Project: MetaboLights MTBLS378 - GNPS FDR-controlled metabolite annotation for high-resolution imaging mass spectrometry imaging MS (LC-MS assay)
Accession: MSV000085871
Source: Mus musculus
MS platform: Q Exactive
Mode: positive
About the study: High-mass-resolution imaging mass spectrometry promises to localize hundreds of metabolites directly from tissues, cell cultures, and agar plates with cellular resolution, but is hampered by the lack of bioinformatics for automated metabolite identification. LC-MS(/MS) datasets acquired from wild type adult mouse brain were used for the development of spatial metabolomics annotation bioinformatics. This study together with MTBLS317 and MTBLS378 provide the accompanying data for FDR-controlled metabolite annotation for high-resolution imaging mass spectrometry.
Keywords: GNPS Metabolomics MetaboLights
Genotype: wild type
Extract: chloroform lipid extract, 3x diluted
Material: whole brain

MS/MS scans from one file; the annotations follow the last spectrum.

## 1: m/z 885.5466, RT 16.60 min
339.290 44 C21H39O3+
625.520 999
700.539 396
885.544 229 C47H82O13P+ (precursor)
## 2: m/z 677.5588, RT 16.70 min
184.074 248 C5H15NO4P+
466.004 11
621.371 11
677.557 999 C37H78N2O6P+ (precursor)
## 3: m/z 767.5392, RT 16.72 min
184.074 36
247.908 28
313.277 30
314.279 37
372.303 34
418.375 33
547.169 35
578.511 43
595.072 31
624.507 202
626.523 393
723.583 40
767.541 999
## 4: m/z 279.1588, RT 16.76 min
57.071 144 C4H9+
71.010 127
71.014 201 C3H3O2+
149.023 999 C8H5O3+ (loss of C8H18O)
## 5: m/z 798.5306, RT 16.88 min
87.092 259
113.959 156
184.074 218
255.172 236 C11H28O4P+
313.274 999 C19H37O3+
363.292 230 C23H39O3+
526.769 207
601.517 272
613.524 847 C40H69O4+ (loss of C3H8NO6P)
619.529 942 C39H71O5+ (loss of C4H6NO5P)
723.490 290
## 6: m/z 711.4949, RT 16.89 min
269.228 61 C20H29+
287.237 128 C20H31O+
313.274 92 C19H37O3+
407.257 107 C20H40O6P+
599.504 999 C39H67O4+ (loss of CH5O4P)
711.496 225 C40H72O8P+ (precursor)
## 7: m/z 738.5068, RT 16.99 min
597.488 999 C39H65O4+ (loss of C2H8NO4P)
626.523 278
738.509 955 C41H73NO8P+ (precursor)
## 8: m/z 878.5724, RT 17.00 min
71.007 159
184.074 54
371.102 85
399.131 80
445.122 52
473.155 54
601.520 710 C39H69O4+
878.570 999 C45H85NO13P+ (precursor)
## 9: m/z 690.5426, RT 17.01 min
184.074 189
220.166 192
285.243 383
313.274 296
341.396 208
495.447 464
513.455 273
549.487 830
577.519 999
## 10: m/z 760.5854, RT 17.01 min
74.097 10 C4H12N+
184.074 176 C5H15NO4P+
371.100 10
575.502 98 C37H67O4+ (loss of C5H16NO4P)
648.499 13 C35H71NO7P+ (loss of C7H12O)
760.582 999 C42H83NO8P+ (precursor)
## 11: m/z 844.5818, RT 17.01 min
70.032 72
116.107 171 C6H14NO+
144.955 85
183.151 87
184.073 999 C5H15NO4P+
507.415 101
585.526 902 C39H69O3+
628.529 399 C40H70NO4+
644.418 117
723.610 107
## 12: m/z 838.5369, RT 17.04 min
578.523 134
625.519 51
697.520 816 C47H69O4+ (loss of C2H8NO4P)
838.539 999 C49H77NO8P+ (precursor)

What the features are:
1 (885.5466): Likely formula C47H81O13P ([M+H]+, ion C47H82O13P+). Class: Glycerophospholipids.
2 (677.5588): sphingomyelin; SM 32:0;O2; C37H77N2O6P; [M+H]+. Only the total of carbons and double bonds is known.
3 (767.5392): No confident match or formula.
4 (279.1588): Likely formula C16H22O4 ([M+H]+, ion C16H23O4+). Class: Benzene and substituted derivatives.
Chance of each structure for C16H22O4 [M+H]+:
- 0.30 Dibutyl phthalate, CCCCOC(=O)c1ccccc1C(=O)OCCCC
- 0.16 Diisobutyl phthalate, CC(C)COC(=O)c1ccccc1C(=O)OCC(C)C
- 0.04 MEHP, CCCCC(CC)COC(=O)c1ccccc1C(=O)O
- 0.50 none of these
5 (798.5306): Lipid: PS 37:4 (C43H76NO10P, [M+H]+). Sum composition; the individual chains are not resolved.
6 (711.4949): Likely formula C40H71O8P ([M+H]+, ion C40H72O8P+). Class: Glycerophospholipids.
Chance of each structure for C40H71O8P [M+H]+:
- 0.12 CCCCCC=CCC=CCC=CCC=CCCCC(=O)OC(COC(=O)CCCCCCCCCCCCCCC)COP(=O)(O)OC (in silico)
- 0.03 CCCCCC=CCC=CCC=CCC=CCCCC(=O)OC(COC(=O)CCCCCCCCCCCCCCC)COP(=O)(O)CO
- 0.85 none of these
7 (738.5068): PE 36:5, C41H72NO8P, [M+H]+; phosphatidylethanolamine by its class-specific fragments. Only the total of carbons and double bonds is known.
8 (878.5724): phosphatidylinositol; PI 36:3; C45H81O13P; [M+NH4]+.
9 (690.5426): Unassigned.
10 (760.5854): Level 3: PC 34:1 | C42H82NO8P | [M+H]+. Only the total of carbons and double bonds is known.
11 (844.5818): The ion is best explained as C49H83NO8P+.
12 (838.5369): Lipid: PE 44:11 (C49H76NO8P, [M+H]+). Only the total of carbons and double bonds is known.
